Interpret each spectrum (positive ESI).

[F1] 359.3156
55.055 177 C4H7+
57.034 56 C3H5O+
57.070 999 C4H9+
67.054 274 C5H7+
69.070 157 C5H9+
71.086 543 C5H11+
81.070 490 C6H9+
83.086 178 C6H11+
85.101 303 C6H13+
93.070 75 C7H9+
95.086 593 C7H11+
97.101 216 C7H13+
109.101 264 C8H13+
111.117 65 C8H15+
123.117 158 C9H15+
145.101 54
267.268 202
285.280 64
341.305 750 C21H41O3+ loss of H2O
[M+H]+ of MG 18:0, C21H42O4; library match, given at the level the spectrum supports.

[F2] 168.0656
55.055 83 C4H7+ loss of C4H3NO3
55.935 63
56.943 169
56.965 437
65.039 65 C5H5+ loss of C3H5NO3
67.054 87 C5H7+ loss of C3H3NO3
68.049 52 C4H6N+ loss of C4H4O3
69.070 74 C5H9+ loss of C3HNO3
70.065 166 C4H8N+ loss of C4H2O3
71.049 53 C4H7O+ loss of C4H3NO2
72.044 71 C3H6NO+ loss of C5H4O2
72.081 83
72.937 152
81.070 90 C6H9+ loss of C2HNO3
82.065 93 C5H8N+ loss of C3H2O3
83.049 65 C5H7O+ loss of C3H3NO2
84.044 64 C4H6NO+ loss of C4H4O2
84.960 108
86.060 90 C4H8NO+ loss of C4H2O2
90.948 61
92.050 781 C6H6N+ loss of C2H4O3
93.057 999 C6H7N+•
96.044 50 C5H6NO+ loss of C3H4O2
96.081 68 C6H10N+ loss of C2O3
100.039 81 C4H6NO2+ loss of C4H4O
100.076 65
110.060 89 C6H8NO+ loss of C2H2O2
113.964 272
124.076 127 C7H10NO+ loss of CO2
124.112 56
128.034 82 C5H6NO3+ loss of C3H4
128.071 129
128.951 117
142.087 74
152.071 96
153.069 57
The ion is C8H10NO3+. May be an in-source fragment.

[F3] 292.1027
60.045 330 C2H6NO+
68.050 157 C4H6N+
79.054 62
80.049 66 C5H6N+
81.034 127 C5H5O+
84.044 133 C4H6NO+
95.049 154
96.045 71
108.044 51 C6H6NO+ loss of C5H12O7
110.060 128 C6H8NO+ loss of C5H10O7
112.039 149 C5H6NO2+ loss of C6H12O6
120.044 65
121.028 999 C7H5O2+ loss of C4H13NO6
122.060 61 C7H8NO+ loss of C4H10O7
123.044 145 C7H7O2+ loss of C4H11NO6
125.024 47
126.055 120 C6H8NO2+ loss of C5H10O6
130.050 58 C5H8NO3+ loss of C6H10O5
134.060 47 C8H8NO+ loss of C3H10O7
138.055 58 C7H8NO2+ loss of C4H10O6
150.055 156 C8H8NO2+ loss of C3H10O6
151.039 144 C8H7O3+ loss of C3H11NO5
154.050 69 C7H8NO3+ loss of C4H10O5
167.034 464 C8H7O4+ loss of C3H11NO4
178.050 139 C9H8NO3+ loss of C2H10O5
179.034 192 C9H7O4+ loss of C2H11NO4
196.061 147 C9H10NO4+ loss of C2H8O4
197.044 306 C9H9O5+ loss of C2H9NO3
214.071 195 C9H12NO5+ loss of C2H6O3
215.055 67 C9H11O6+ loss of C2H7NO2
232.082 224 C9H14NO6+ loss of C2H4O2
250.093 50 C9H16NO7+ loss of C2H2O
256.083 60
268.926 195
274.093 646 C11H16NO7+ loss of H2O
292.103 394 C11H18NO8+ precursor
[M+H-H2O]+ of N-acetylneuraminate (C11H19NO9); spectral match. CC(=O)NC1C(O)CC(O)(C(=O)O)OC1C(O)C(O)CO. Belongs to Organooxygen compounds.

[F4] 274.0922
55.018 54
60.045 238 C2H6NO+
67.054 86
68.050 74 C4H6N+
79.054 55
84.044 80 C4H6NO+ loss of C7H10O6
94.065 72
95.049 103 C6H7O+ loss of C5H9NO6
96.045 94 C5H6NO+ loss of C6H10O6
97.028 55 C5H5O2+ loss of C6H11NO5
98.060 75
108.044 64 C6H6NO+ loss of C5H10O6
110.060 90 C6H8NO+ loss of C5H8O6
112.039 55 C5H6NO2+ loss of C6H10O5
120.044 101 C7H6NO+ loss of C4H10O6
121.028 999 C7H5O2+ loss of C4H11NO5
122.060 106 C7H8NO+ loss of C4H8O6
123.044 97 C7H7O2+ loss of C4H9NO5
125.024 87 C6H5O3+ loss of C5H11NO4
132.044 61 C8H6NO+ loss of C3H10O6
136.039 84 C7H6NO2+ loss of C4H10O5
138.055 79 C7H8NO2+ loss of C4H8O5
150.055 94 C8H8NO2+ loss of C3H8O5
151.039 161 C8H7O3+ loss of C3H9NO4
166.050 71 C8H8NO3+ loss of C3H8O4
167.034 357 C8H7O4+ loss of C3H9NO3
172.061 63 C7H10NO4+ loss of C4H6O3
178.050 75 C9H8NO3+ loss of C2H8O4
179.033 121 C9H7O4+ loss of C2H9NO3
196.061 119 C9H10NO4+ loss of C2H6O3
197.045 313 C9H9O5+ loss of C2H7NO2
214.071 100 C9H12NO5+ loss of C2H4O2
215.056 83 C9H11O6+ loss of C2H5NO
232.082 70 C9H14NO6+ loss of C2H2O
256.081 67
274.092 467 C11H16NO7+ precursor
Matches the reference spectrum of N-acetylneuraminate. Formula C11H19NO9, ion [M+H-2H2O]+, structure CC(=O)NC1C(O)CC(O)(C(=O)O)OC1C(O)C(O)CO. Class: Organooxygen compounds.

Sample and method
Acquired on: Q Exactive
Method: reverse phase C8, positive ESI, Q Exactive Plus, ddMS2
Run type: blank
Project: Mice GIMap Large-Intestine Positive
Repository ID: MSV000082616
